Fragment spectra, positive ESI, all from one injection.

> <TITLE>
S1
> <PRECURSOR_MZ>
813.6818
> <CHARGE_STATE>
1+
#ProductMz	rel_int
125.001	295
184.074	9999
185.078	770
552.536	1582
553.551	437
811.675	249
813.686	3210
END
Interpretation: SM 42:2;O2, C47H93N2O6P, [M+H]+; sphingomyelin by its class-specific fragments. It comes off at 687 s.
Peaks:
  552.536: C35H70NO3+
  813.686: C47H94N2O6P+ precursor

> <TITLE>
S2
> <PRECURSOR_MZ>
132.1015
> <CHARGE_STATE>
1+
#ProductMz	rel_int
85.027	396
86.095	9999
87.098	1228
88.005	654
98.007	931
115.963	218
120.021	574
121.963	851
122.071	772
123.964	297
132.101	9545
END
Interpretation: C6H14NO2+; most likely C6H13NO2 as [M+H]+. No structure assigned. It comes off at 687 s.
Possible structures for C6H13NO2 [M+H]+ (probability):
  Leucine, CC(C)CC(N)C(=O)O 0.19
  Isoleucine, CCC(C)C(N)C(=O)O 0.13
  none of these 0.68
Peaks:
  86.095: C5H12N+ loss of CH2O2
  132.101: C6H14NO2+ precursor

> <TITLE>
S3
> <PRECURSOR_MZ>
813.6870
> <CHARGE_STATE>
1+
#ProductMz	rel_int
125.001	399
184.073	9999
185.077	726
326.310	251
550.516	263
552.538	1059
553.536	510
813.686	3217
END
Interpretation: Fragments are those of a sphingomyelin. Mass fits SM 42:2;O2, C47H93N2O6P, as [M+H]+. Sum composition; the individual chains are not resolved. It comes off at 688 s.
Peaks:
  184.073: C5H15NO4P+
  552.538: C35H70NO3+
  813.686: C47H94N2O6P+ precursor

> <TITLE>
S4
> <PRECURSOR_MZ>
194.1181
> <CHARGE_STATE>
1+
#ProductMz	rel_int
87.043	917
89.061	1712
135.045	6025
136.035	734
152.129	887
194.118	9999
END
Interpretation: The ion is C11H16NO2+. It comes off at 691 s.
Peaks:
  87.043: C4H7O2+ loss of C7H9N
  135.045: C8H7O2+ loss of C3H9N
  194.118: C11H16NO2+ precursor

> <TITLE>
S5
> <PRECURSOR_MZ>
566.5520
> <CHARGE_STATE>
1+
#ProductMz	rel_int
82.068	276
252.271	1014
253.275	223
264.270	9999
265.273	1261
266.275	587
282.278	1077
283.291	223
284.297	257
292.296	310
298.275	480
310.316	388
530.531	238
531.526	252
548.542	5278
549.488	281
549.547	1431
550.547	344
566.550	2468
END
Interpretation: Cer 18:1;O2/18:0, C36H71NO3, [M+H]+; ceramide by its class-specific fragments. It comes off at 694 s.
Peaks:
  252.271: C17H34N+
  264.270: C18H34N+
  282.278: C18H36NO+
  298.275: C18H36NO2+
  548.542: C36H70NO2+ loss of H2O
  566.550: C36H72NO3+ precursor

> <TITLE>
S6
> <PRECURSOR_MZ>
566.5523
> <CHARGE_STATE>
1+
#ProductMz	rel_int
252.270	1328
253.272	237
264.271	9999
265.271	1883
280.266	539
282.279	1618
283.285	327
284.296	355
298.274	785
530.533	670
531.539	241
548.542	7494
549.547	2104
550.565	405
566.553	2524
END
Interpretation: Head-group and chain ions give ceramide: Cer 18:1;O2/18:0, C36H71NO3, [M+H]+. It comes off at 696 s.
Peaks:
  252.270: C17H34N+
  264.271: C18H34N+
  280.266: C18H34NO+
  282.279: C18H36NO+
  298.274: C18H36NO2+
  530.533: C36H68NO+ loss of 2 H2O
  548.542: C36H70NO2+ loss of H2O
  566.553: C36H72NO3+ precursor

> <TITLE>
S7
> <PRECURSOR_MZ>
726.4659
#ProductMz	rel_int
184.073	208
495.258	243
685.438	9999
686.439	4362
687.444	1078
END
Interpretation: Not annotated. It comes off at 699 s.

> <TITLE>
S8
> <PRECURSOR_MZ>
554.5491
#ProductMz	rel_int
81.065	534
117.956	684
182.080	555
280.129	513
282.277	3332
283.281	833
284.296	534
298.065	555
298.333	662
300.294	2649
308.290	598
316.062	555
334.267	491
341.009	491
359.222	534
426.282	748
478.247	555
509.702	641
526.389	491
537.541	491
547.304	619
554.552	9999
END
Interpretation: Unassigned. It comes off at 707 s.

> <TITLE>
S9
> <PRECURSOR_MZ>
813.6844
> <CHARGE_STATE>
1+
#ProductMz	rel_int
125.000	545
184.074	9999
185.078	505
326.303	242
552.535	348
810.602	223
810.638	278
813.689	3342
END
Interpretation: sphingomyelin; SM 42:2;O2; C47H93N2O6P; [M+H]+. It comes off at 719 s.
Peaks:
  125.000: C2H6O4P+
  813.689: C47H94N2O6P+ precursor

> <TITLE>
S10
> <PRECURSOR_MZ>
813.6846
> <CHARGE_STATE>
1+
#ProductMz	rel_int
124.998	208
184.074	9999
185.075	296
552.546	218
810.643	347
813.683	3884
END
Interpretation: Fragments are those of a sphingomyelin. Mass fits SM 42:2;O2, C47H93N2O6P, as [M+H]+. It comes off at 722 s.

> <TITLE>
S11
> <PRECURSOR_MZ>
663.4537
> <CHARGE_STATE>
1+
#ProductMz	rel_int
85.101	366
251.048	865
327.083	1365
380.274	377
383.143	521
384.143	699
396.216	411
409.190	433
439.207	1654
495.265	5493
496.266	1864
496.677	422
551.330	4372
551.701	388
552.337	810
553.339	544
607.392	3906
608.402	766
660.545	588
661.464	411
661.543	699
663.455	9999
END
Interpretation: C42H63O4P, [M+H]+: Tris(2,4-di-tert-butylphenyl)phosphate or an isomer (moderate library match). CC(C)(C)c1ccc(OP(=O)(Oc2ccc(C(C)(C)C)cc2C(C)(C)C)Oc2ccc(C(C)(C)C)cc2C(C)(C)C)c(C(C)(C)C)c1. It comes off at 723 s.
Peaks:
  383.143: C22H24O4P+
  439.207: C26H32O4P+
  495.265: C30H40O4P+ loss of C12H24
  551.330: C34H48O4P+ loss of C8H16
  553.339: C34H50O4P+ loss of C8H14
  607.392: C38H56O4P+ loss of C4H8
  663.455: C42H64O4P+ precursor

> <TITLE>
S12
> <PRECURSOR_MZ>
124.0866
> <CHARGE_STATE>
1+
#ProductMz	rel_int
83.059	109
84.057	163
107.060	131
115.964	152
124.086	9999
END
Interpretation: The ion is C6H10N3+. It comes off at 724 s.
Peaks:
  83.059: C4H7N2+ loss of C2H3N
  84.057: C3H6N3+ loss of C3H4
  107.060: C6H7N2+ loss of NH3
  124.086: C6H10N3+ precursor

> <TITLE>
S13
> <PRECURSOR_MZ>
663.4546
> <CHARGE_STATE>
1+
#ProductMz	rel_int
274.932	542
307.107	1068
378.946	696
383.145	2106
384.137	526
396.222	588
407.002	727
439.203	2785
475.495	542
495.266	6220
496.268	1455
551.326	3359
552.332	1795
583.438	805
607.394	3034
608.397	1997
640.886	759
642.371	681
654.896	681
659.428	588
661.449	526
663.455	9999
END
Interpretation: The ion is C42H64O4P+. It comes off at 725 s.
Peaks:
  307.107: C16H20O4P+
  439.203: C26H32O4P+
  495.266: C30H40O4P+ loss of C12H24
  551.326: C34H48O4P+ loss of C8H16
  607.394: C38H56O4P+ loss of C4H8

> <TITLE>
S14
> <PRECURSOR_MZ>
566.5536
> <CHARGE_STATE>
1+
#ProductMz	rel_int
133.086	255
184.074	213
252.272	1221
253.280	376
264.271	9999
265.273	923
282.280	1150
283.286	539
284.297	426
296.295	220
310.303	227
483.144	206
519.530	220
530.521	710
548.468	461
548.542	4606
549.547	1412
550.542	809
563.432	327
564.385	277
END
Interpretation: ceramide; Cer 18:1;O2/18:0; C36H71NO3; [M+H]+. It comes off at 728 s.
Peaks:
  264.271: C18H34N+
  282.280: C18H36NO+
  284.297: C18H38NO+
  548.542: C36H70NO2+ loss of H2O

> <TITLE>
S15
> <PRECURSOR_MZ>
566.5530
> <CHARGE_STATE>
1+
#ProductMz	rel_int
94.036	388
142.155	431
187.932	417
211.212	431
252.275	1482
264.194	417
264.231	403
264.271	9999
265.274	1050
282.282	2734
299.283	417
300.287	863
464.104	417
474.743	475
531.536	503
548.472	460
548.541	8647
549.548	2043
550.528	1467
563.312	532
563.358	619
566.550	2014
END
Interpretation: Fragments are those of a ceramide. Mass fits Cer 18:1;O2/18:0, C36H71NO3, as [M+H]+. It comes off at 731 s.
Peaks:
  264.231: C17H30NO+
  264.271: C18H34N+
  300.287: C18H38NO2+
  548.541: C36H70NO2+ loss of H2O
  566.550: C36H72NO3+ precursor

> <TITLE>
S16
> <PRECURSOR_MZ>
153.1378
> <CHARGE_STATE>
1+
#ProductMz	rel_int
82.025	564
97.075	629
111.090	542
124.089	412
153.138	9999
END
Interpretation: The ion is C9H17N2+. It comes off at 734 s.
Peaks:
  97.075: C5H9N2+ loss of C4H8
  111.090: C6H11N2+ loss of C3H6
  153.138: C9H17N2+ precursor

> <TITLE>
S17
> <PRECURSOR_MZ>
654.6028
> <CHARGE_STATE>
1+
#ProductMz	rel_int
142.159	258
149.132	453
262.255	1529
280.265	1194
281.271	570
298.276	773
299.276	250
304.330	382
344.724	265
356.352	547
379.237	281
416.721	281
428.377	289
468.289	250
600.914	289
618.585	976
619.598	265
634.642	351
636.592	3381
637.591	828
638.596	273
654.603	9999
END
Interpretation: The ion is C40H80NO5+. It comes off at 740 s.
Peaks:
  142.159: C9H20N+
  149.132: C11H17+
  262.255: C18H32N+
  280.265: C18H34NO+
  298.276: C18H36NO2+
  299.276: C22H35+
  356.352: C22H46NO2+
  428.377: C25H50NO4+
  618.585: C40H76NO3+ loss of 2 H2O
  636.592: C40H78NO4+ loss of H2O
  654.603: C40H80NO5+ precursor

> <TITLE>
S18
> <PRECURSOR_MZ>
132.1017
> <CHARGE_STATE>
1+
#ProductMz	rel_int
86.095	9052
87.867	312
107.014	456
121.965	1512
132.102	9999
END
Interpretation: C6H14NO2+; most likely C6H13NO2 as [M+H]+. No structure assigned. It comes off at 742 s.
Possible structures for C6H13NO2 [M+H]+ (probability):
  Isoleucine, CCC(C)C(N)C(=O)O 0.26
  Leucine, CC(C)CC(N)C(=O)O 0.05
  none of these 0.69
Peaks:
  86.095: C5H12N+ loss of CH2O2
  132.102: C6H14NO2+ precursor

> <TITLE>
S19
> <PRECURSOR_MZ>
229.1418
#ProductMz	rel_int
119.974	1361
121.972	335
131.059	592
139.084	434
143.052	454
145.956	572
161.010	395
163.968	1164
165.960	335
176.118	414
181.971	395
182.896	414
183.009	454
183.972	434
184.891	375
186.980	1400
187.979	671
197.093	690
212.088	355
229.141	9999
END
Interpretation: Unknown. It comes off at 761 s.

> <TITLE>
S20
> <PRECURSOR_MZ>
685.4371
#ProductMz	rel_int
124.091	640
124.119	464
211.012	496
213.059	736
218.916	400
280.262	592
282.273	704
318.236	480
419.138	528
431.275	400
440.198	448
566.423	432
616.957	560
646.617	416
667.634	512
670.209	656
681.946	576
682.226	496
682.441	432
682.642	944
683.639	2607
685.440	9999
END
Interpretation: Unknown. It comes off at 836 s.

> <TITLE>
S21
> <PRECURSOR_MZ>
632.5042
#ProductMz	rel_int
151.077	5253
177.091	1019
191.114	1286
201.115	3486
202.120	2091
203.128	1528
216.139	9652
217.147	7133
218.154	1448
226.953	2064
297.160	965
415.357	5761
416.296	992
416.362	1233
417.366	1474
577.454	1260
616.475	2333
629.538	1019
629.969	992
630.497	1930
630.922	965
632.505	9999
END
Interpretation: No annotation. It comes off at 849 s.

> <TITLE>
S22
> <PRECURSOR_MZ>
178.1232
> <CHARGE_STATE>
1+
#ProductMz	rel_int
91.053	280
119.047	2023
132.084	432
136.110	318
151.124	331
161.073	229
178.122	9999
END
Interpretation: The ion is C11H16NO+. It comes off at 876 s.
Possible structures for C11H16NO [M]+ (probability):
  (2-formylphenyl)methyl-trimethylazanium, C[N+](C)(C)Cc1ccccc1C=O 0.33
  trimethyl(phenacyl)azanium, C[N+](C)(C)CC(=O)c1ccccc1 0.25
  none of these 0.42
Peaks:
  91.053: C7H7+ loss of C4H9NO
  119.047: C8H7O+ loss of C3H9N
  136.110: C9H14N+ loss of C2H2O
  178.122: C11H16NO+ precursor

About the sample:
Acquired on: maXis
Run type: blank
Data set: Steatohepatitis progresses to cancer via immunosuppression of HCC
